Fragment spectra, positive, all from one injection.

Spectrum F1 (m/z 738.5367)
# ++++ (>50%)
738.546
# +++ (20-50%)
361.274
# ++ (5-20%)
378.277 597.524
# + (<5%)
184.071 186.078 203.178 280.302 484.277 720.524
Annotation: The ion is C42H77NO7P+. Class: Glycerophospholipids. RT = 6.9 min.
Annotated peaks: 280.302 C19H38N+; 361.274 C23H37O3+; 597.524 C40H69O3+; 738.546 C42H77NO7P+ precursor

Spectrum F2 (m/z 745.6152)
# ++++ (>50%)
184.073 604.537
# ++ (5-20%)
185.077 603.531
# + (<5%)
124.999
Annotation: Likely formula C42H85N2O6P ([M+H]+, ion C42H86N2O6P+). Class: Sphingolipids. RT = 7.1 min.
Annotated peaks: 184.073 C5H15NO4P+

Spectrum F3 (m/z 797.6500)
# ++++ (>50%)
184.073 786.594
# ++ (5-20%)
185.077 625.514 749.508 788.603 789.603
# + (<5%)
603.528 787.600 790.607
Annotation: The ion is best explained as C46H90N2O6P+. RT = 7.2 min.
Annotated peaks: 184.073 C5H15NO4P+

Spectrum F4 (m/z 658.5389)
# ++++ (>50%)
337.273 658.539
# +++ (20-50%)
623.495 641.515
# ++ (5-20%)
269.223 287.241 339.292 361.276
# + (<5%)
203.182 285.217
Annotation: The ion is C41H72NO5+. Class: Glycerolipids. RT = 7.2 min.
Annotated peaks: 337.273 C21H37O3+; 361.276 C23H37O3+; 641.515 C41H69O5+ (loss of NH3); 658.539 C41H72NO5+ precursor

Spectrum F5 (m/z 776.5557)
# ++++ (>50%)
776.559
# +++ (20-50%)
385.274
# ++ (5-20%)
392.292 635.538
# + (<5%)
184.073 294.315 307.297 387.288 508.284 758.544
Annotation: The ion is C45H79NO7P+. Class: Glycerophospholipids. RT = 7.2 min.
Annotated peaks: 184.073 C5H15NO4P+; 508.284 C27H43NO6P+; 776.559 C45H79NO7P+ precursor

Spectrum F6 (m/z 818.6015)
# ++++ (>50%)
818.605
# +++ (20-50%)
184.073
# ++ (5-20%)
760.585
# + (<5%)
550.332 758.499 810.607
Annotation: [M+H]+ of PC O-40:7, C48H84NO7P (rule-based lipid annotation). RT = 7.3 min.
Annotated peaks: 184.073 C5H15NO4P+; 818.605 C48H85NO7P+ precursor

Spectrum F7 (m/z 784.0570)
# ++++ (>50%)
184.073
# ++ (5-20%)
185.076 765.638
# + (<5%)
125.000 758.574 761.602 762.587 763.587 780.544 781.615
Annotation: Unknown. RT = 7.3 min

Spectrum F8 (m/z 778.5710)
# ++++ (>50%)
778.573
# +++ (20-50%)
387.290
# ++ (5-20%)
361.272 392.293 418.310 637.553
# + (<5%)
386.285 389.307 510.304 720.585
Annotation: The ion is C45H81NO7P+. Class: Glycerophospholipids. RT = 7.4 min.
Annotated peaks: 361.272 C23H37O3+; 386.285 C28H36N+; 387.290 C25H39O3+; 389.307 C25H41O3+; 778.573 C45H81NO7P+ precursor

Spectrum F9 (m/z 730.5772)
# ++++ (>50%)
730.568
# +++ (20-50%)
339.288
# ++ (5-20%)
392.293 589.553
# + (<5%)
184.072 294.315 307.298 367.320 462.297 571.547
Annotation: The ion is C41H81NO7P+. Class: Glycerophospholipids. RT = 7.9 min.
Annotated peaks: 184.072 C5H15NO4P+; 294.315 C20H40N+; 307.298 C21H39O+; 339.288 C21H39O3+; 367.320 C23H43O3+; 462.297 C23H45NO6P+; 571.547 C39H71O2+; 589.553 C39H73O3+; 730.568 C41H81NO7P+ precursor

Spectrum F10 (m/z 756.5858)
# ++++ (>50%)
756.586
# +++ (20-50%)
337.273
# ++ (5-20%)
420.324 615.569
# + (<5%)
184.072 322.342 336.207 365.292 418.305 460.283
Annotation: The ion is C43H83NO7P+. Class: Glycerophospholipids. RT = 7.9 min.
Annotated peaks: 184.072 C5H15NO4P+; 337.273 C21H37O3+; 418.305 C22H45NO4P+; 420.324 C22H47NO4P+; 460.283 C23H43NO6P+; 615.569 C41H75O3+; 756.586 C43H83NO7P+ precursor

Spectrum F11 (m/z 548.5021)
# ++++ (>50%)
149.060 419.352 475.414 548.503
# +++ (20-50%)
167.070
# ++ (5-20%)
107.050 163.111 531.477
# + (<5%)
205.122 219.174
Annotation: The ion is C35H66NO3+. Class: Fatty Acyls. RT = 8.1 min.
Annotated peaks: 107.050 C7H7O+; 149.060 C9H9O2+; 163.111 C11H15O+; 167.070 C9H11O3+; 205.122 C13H17O2+; 219.174 C15H23O+; 419.352 C27H47O3+; 475.414 C31H55O3+ (loss of C4H11N); 531.477 C35H63O3+ (loss of NH3); 548.503 C35H66NO3+ precursor

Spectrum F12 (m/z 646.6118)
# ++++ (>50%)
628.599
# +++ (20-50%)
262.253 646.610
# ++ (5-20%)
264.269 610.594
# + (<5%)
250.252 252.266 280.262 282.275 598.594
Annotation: Likely formula C42H79NO3 ([M+H]+, ion C42H80NO3+). Class: Sphingolipids. RT = 8.1 min.
Annotated peaks: 250.252 C17H32N+; 262.253 C18H32N+; 264.269 C18H34N+; 610.594 C42H76NO+ (loss of 2 H2O); 628.599 C42H78NO2+ (loss of H2O); 646.610 C42H80NO3+ precursor

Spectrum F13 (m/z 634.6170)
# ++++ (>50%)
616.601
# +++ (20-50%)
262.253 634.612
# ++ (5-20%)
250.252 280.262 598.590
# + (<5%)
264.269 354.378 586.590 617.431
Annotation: Likely formula C41H79NO3 ([M+H]+, ion C41H80NO3+). RT = 8.4 min.
Annotated peaks: 250.252 C17H32N+; 262.253 C18H32N+; 280.262 C18H34NO+; 598.590 C41H76NO+ (loss of 2 H2O); 616.601 C41H78NO2+ (loss of H2O); 634.612 C41H80NO3+ precursor

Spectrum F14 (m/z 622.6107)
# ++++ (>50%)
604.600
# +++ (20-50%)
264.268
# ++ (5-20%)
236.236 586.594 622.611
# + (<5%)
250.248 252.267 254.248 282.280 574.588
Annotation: Likely formula C40H79NO3 ([M+H]+, ion C40H80NO3+). Class: Sphingolipids. RT = 8.5 min.
Annotated peaks: 236.236 C16H30N+; 264.268 C18H34N+; 586.594 C40H76NO+ (loss of 2 H2O); 604.600 C40H78NO2+ (loss of H2O); 622.611 C40H80NO3+ precursor

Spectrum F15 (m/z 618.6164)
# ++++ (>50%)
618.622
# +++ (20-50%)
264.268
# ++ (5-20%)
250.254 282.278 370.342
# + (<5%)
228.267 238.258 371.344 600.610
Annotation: Fragments are those of a ceramide. Mass fits Cer 41:1;O2, C41H81NO3, as [M+H-H2O]+. RT = 8.7 min.
Annotated peaks: 250.254 C17H32N+; 264.268 C18H34N+; 282.278 C18H36NO+; 600.610 C41H78NO+ (loss of H2O); 618.622 C41H80NO2+ precursor

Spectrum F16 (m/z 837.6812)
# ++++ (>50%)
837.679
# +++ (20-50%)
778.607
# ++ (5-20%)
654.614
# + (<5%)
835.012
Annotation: [M+Na]+ of SM 42:1;O2, C47H95N2O6P. RT = 8.8 min.
Annotated peaks: 778.607 C44H86NNaO6P+ (loss of C3H9N); 837.679 C47H95N2NaO6P+ precursor

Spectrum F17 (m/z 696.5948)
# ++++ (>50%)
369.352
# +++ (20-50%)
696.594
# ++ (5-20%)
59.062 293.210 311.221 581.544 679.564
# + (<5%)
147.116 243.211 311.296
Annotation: Likely formula C45H74O4 ([M+NH4]+, ion C45H78NO4+). Class: Steroids and steroid derivatives. RT = 8.8 min.
Annotated peaks: 293.210 C18H29O3+; 311.221 C18H31O4+; 369.352 C27H45+; 679.564 C45H75O4+ (loss of NH3); 696.594 C45H78NO4+ precursor

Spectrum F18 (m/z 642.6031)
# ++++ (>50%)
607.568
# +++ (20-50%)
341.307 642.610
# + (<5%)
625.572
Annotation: Best ion formula, uncertain: C39H80NO5+. RT = 8.9 min.
Annotated peaks: 341.307 C21H41O3+; 607.568 C39H75O4+ (loss of H2O + NH3); 642.610 C39H80NO5+ precursor

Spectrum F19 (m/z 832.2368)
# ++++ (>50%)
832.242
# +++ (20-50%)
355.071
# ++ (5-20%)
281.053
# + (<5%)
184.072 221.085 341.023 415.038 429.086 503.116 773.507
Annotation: No confident match or formula. RT = 9.0 min

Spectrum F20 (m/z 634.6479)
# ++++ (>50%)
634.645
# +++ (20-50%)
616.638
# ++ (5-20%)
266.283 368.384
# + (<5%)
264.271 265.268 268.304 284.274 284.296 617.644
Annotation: The ion is C42H84NO2+. RT = 9.1 min.
Annotated peaks: 264.271 C18H34N+; 266.283 C18H36N+; 284.296 C18H38NO+; 616.638 C42H82NO+ (loss of H2O); 634.645 C42H84NO2+ precursor

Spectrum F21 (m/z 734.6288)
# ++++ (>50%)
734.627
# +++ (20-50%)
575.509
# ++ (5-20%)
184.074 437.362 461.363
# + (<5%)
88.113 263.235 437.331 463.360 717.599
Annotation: The ion is C45H84NO6+. Class: Glycerolipids. RT = 9.1 min.
Annotated peaks: 437.362 C27H49O4+; 461.363 C29H49O4+; 717.599 C45H81O6+ (loss of NH3); 734.627 C45H84NO6+ precursor

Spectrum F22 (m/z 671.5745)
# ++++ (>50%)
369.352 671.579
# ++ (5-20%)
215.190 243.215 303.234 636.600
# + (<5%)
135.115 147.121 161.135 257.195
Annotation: The ion is C42H80KO3+. Another ion of the same compound would help confirm this. RT = 9.2 min.
Annotated peaks: 369.352 C27H45+; 671.579 C42H80KO3+ precursor

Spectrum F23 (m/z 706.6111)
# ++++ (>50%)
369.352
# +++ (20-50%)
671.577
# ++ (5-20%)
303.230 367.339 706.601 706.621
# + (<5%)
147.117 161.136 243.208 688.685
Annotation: [M+NH4]+ of CE 20:4;O, C47H76O3. RT = 9.2 min.
Annotated peaks: 147.117 C11H15+; 303.230 C20H31O2+; 367.339 C27H43+; 369.352 C27H45+; 671.577 C47H75O2+ (loss of H2O + NH3); 706.621 C47H80NO3+ precursor

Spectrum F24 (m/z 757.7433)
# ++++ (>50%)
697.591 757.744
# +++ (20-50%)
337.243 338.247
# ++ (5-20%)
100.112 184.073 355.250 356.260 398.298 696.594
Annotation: Unassigned. RT = 9.2 min

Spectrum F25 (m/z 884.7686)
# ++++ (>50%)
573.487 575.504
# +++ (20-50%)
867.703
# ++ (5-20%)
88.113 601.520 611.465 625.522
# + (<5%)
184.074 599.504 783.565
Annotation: triacylglycerol; TG 53:5; C56H98O6; [M+NH4]+. RT = 9.5 min.
Annotated peaks: 88.113 C5H14N+; 573.487 C37H65O4+; 575.504 C37H67O4+; 599.504 C39H67O4+; 601.520 C39H69O4+; 625.522 C41H69O4+

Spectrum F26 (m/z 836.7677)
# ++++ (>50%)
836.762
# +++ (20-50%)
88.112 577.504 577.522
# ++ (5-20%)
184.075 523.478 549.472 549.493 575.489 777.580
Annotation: The ion is best explained as C52H102NO6+. RT = 9.8 min.
Annotated peaks: 88.112 C5H14N+; 184.075 C12H10NO+; 577.522 C37H69O4+; 836.762 C52H102NO6+ precursor

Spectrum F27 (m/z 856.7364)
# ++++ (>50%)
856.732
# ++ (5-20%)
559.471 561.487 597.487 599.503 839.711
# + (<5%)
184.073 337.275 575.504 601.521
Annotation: Lipid: TG 51:5 (C54H94O6, [M+NH4]+). Sum composition; the individual chains are not resolved. RT = 9.9 min.
Annotated peaks: 337.275 C21H37O3+; 559.471 C36H63O4+; 561.487 C36H65O4+; 575.504 C37H67O4+; 597.487 C39H65O4+; 599.503 C39H67O4+; 601.521 C39H69O4+; 839.711 C54H95O6+ (loss of NH3); 856.732 C54H98NO6+ precursor

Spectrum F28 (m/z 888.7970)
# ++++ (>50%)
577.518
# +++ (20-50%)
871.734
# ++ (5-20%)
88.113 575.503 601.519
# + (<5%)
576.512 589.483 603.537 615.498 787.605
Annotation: Likely formula C56H102O6 ([M+NH4]+, ion C56H106NO6+). RT = 9.9 min.
Annotated peaks: 575.503 C37H67O4+; 577.518 C37H69O4+; 601.519 C39H69O4+

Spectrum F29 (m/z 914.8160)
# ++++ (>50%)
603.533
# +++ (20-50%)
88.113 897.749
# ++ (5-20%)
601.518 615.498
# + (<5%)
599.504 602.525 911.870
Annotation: The ion is C58H108NO6+. Class: Glycerolipids. RT = 10.0 min.
Annotated peaks: 601.518 C39H69O4+; 603.533 C39H71O4+; 615.498 C39H67O5+

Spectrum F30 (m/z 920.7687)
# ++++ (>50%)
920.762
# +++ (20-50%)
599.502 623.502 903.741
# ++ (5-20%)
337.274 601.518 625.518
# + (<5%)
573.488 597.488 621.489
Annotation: triacylglycerol; TG 56:8; C59H98O6; [M+NH4]+. RT = 10.0 min.
Annotated peaks: 337.274 C21H37O3+; 573.488 C37H65O4+; 597.488 C39H65O4+; 599.502 C39H67O4+; 601.518 C39H69O4+; 621.489 C41H65O4+; 623.502 C41H67O4+; 625.518 C41H69O4+; 903.741 C59H99O6+ (loss of NH3); 920.762 C59H102NO6+ precursor

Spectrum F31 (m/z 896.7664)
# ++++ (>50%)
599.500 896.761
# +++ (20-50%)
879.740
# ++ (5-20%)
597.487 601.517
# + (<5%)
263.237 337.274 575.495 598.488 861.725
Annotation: [M+NH4]+ of TG 54:6, C57H98O6 (rule-based lipid annotation). RT = 10.0 min.
Annotated peaks: 263.237 C18H31O+; 597.487 C39H65O4+; 599.500 C39H67O4+; 601.517 C39H69O4+; 879.740 C57H99O6+ (loss of NH3); 896.761 C57H102NO6+ precursor

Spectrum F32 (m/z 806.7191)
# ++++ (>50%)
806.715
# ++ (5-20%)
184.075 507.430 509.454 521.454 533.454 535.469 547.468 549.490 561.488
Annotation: The ion is best explained as C50H96NO6+. RT = 10.0 min.
Annotated peaks: 184.075 C12H10NO+; 509.454 C32H61O4+; 521.454 C33H61O4+; 533.454 C34H61O4+; 535.469 C34H63O4+; 547.468 C35H63O4+; 549.490 C35H65O4+; 561.488 C36H65O4+; 806.715 C50H96NO6+ precursor

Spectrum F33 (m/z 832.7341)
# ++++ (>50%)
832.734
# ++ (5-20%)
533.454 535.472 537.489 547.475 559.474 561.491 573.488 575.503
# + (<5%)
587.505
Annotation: Lipid: TG 49:3 (C52H94O6, [M+NH4]+). Only the total of carbons and double bonds is known. RT = 10.1 min.
Annotated peaks: 533.454 C34H61O4+; 535.472 C34H63O4+; 537.489 C34H65O4+; 547.475 C35H63O4+; 559.474 C36H63O4+; 561.491 C36H65O4+; 573.488 C37H65O4+; 575.503 C37H67O4+; 587.505 C38H67O4+; 832.734 C52H98NO6+ precursor

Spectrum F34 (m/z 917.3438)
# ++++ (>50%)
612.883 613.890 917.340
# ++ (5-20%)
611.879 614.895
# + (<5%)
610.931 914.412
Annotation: No annotation. RT = 10.4 min

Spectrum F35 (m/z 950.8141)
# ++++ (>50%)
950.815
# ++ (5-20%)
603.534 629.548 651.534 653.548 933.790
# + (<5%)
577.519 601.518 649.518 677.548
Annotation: [M+NH4]+ of TG 58:7, C61H104O6 (rule-based lipid annotation). RT = 10.4 min.
Annotated peaks: 577.519 C37H69O4+; 601.518 C39H69O4+; 603.534 C39H71O4+; 629.548 C41H73O4+; 649.518 C43H69O4+; 651.534 C43H71O4+; 653.548 C43H73O4+; 677.548 C45H73O4+; 933.790 C61H105O6+ (loss of NH3); 950.815 C61H108NO6+ precursor

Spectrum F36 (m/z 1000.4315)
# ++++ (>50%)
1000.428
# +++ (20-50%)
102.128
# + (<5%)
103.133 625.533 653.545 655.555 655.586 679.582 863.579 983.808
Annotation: No confident match or formula. RT = 10.5 min

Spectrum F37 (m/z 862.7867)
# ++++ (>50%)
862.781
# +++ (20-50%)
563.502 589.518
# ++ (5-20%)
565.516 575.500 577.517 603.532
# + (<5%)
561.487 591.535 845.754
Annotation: triacylglycerol; TG 51:2; C54H100O6; [M+NH4]+. RT = 10.5 min.
Annotated peaks: 561.487 C36H65O4+; 563.502 C36H67O4+; 565.516 C36H69O4+; 575.500 C37H67O4+; 577.517 C37H69O4+; 589.518 C38H69O4+; 591.535 C38H71O4+; 603.532 C39H71O4+; 845.754 C54H101O6+ (loss of NH3); 862.781 C54H104NO6+ precursor

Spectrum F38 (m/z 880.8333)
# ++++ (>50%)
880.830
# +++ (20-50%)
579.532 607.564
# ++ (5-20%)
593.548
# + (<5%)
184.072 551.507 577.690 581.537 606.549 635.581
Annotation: triacylglycerol; TG 52:0; C55H106O6; [M+NH4]+. RT = 11.1 min.
Annotated peaks: 551.507 C35H67O4+; 579.532 C37H71O4+; 593.548 C38H73O4+; 607.564 C39H75O4+; 880.830 C55H110NO6+ precursor

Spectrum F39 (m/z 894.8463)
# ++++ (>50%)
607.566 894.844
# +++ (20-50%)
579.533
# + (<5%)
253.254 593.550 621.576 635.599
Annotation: triacylglycerol; TG 53:0; C56H108O6; [M+NH4]+. RT = 11.2 min.
Annotated peaks: 579.533 C37H71O4+; 607.566 C39H75O4+; 894.844 C56H112NO6+ precursor

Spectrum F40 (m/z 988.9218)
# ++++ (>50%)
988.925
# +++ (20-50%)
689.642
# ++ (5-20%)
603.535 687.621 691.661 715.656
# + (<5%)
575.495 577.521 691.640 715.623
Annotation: The ion is C63H122NO6+. Class: Glycerolipids. RT = 11.6 min.
Annotated peaks: 577.521 C37H69O4+; 603.535 C39H71O4+; 689.642 C45H85O4+; 691.661 C45H87O4+; 715.656 C47H87O4+; 988.925 C63H122NO6+ precursor

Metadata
Organism: Homo sapiens
Clinical group: Coats disease
Material: plasma
Dataset: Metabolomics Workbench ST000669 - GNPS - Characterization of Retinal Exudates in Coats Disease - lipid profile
